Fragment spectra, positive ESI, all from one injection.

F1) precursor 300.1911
197.129:6% (C10H17N2O2+)
185.128:10% (C9H17N2O2+)
157.134:38% (C8H17N2O+)
116.071:100% (C5H10NO2+)
89.060:5%
86.097:49% (C5H12N+)
72.081:4% (C4H10N+)
70.065:27% (C4H8N+)
Interpretation: Ion C14H26N3O4+, likely [M+H]+ of C14H25N3O4; structure open. Class: Carboxylic acids and derivatives. RT = 1.5 min.
Structure candidates for C14H25N3O4 [M+H]+, most likely first: Ala-Ile-Pro, CCC(C)C(NC(=O)C(C)N)C(=O)N1CCCC1C(=O)O: 0.11 | Ala-Leu-Pro, CC(C)CC(NC(=O)C(C)N)C(=O)N1CCCC1C(=O)O: 0.09 | other: 0.80

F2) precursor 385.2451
385.244:21% (C18H33N4O5+ precursor)
367.151:5%
286.176:14% (C13H24N3O4+ (loss of C5H9NO))
272.160:29% (C12H22N3O4+)
268.166:7% (C13H22N3O3+)
263.114:17%
231.089:7%
215.139:34% (C10H19N2O3+)
211.144:20% (C11H19N2O2+)
203.093:7%
202.061:13% (C10H8N3O2+)
197.129:33% (C10H17N2O2+)
185.165:5% (C10H21N2O+)
184.108:29% (C8H14N3O2+)
183.150:23% (C10H19N2O+)
174.066:14% (C9H8N3O+)
173.093:6% (C7H13N2O3+)
169.134:43% (C9H17N2O+)
169.098:15% (C8H13N2O2+)
167.082:7% (C8H11N2O2+)
143.118:5% (C7H15N2O+)
141.102:15% (C7H13N2O+)
136.076:5% (C8H10NO+)
124.087:35% (C6H10N3+)
120.081:5% (C8H10N+)
86.097:29% (C5H12N+)
72.081:32% (C4H10N+)
70.065:100% (C4H8N+)
Interpretation: Ion C18H33N4O5+, likely [M+H]+ of C18H32N4O5; structure open. Class: Polypeptides. RT = 1.6 min

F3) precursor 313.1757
313.174:7% (C15H25N2O5+ precursor)
229.155:64% (C11H21N2O3+ (loss of C4H4O2))
154.086:10% (C8H12NO2+)
116.071:17% (C5H10NO2+)
86.097:10% (C5H12N+)
70.065:100% (C4H8N+)
Interpretation: Best ion formula, uncertain: C15H25N2O5+. Another ion of the same compound would help confirm this. RT = 1.6 min

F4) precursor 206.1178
206.118:43% (C12H16NO2+ precursor)
188.107:9% (C12H14NO+ (loss of H2O))
122.097:19% (C8H12N+ (loss of C4H4O2))
105.070:100% (C8H9+)
85.029:25%
Interpretation: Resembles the [M+H]+ spectrum of C3 1 N-Acyl 2-phenylethylamine (C=CC(=O)NCCc1ccccc1, m/z 176.1070); the precursor differs by +CH2O. That gives C12H15NO2 ([M+H]+). The link is tentative. RT = 1.6 min

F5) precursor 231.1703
231.171:6% (C11H23N2O3+ precursor)
198.076:7%
148.087:9%
135.081:4% (C9H11O+ (loss of C2H12N2O2))
132.102:30% (C6H14NO2+ (loss of C5H9NO))
86.097:34% (C5H12N+)
72.081:100% (C4H10N+)
55.055:5% (C4H7+)
Interpretation: Ion C11H23N2O3+, likely [M+H]+ of C11H22N2O3; structure open. Class: Carboxylic acids and derivatives. RT = 1.7 min.
Structure candidates for C11H22N2O3 [M+H]+, most likely first: Valylleucine, CC(C)CC(NC(=O)C(N)C(C)C)C(=O)O: 0.08 | ValylIsoleucine, CCC(C)C(NC(=O)C(N)C(C)C)C(=O)O: 0.05 | other: 0.87

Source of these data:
Source given for the study: environmental samples
Mass spectrometer: Q Exactive
Preparation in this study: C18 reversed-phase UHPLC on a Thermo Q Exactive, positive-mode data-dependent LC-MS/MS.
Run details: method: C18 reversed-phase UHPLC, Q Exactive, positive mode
Data set: EMP 500 Metabolomics
Tags: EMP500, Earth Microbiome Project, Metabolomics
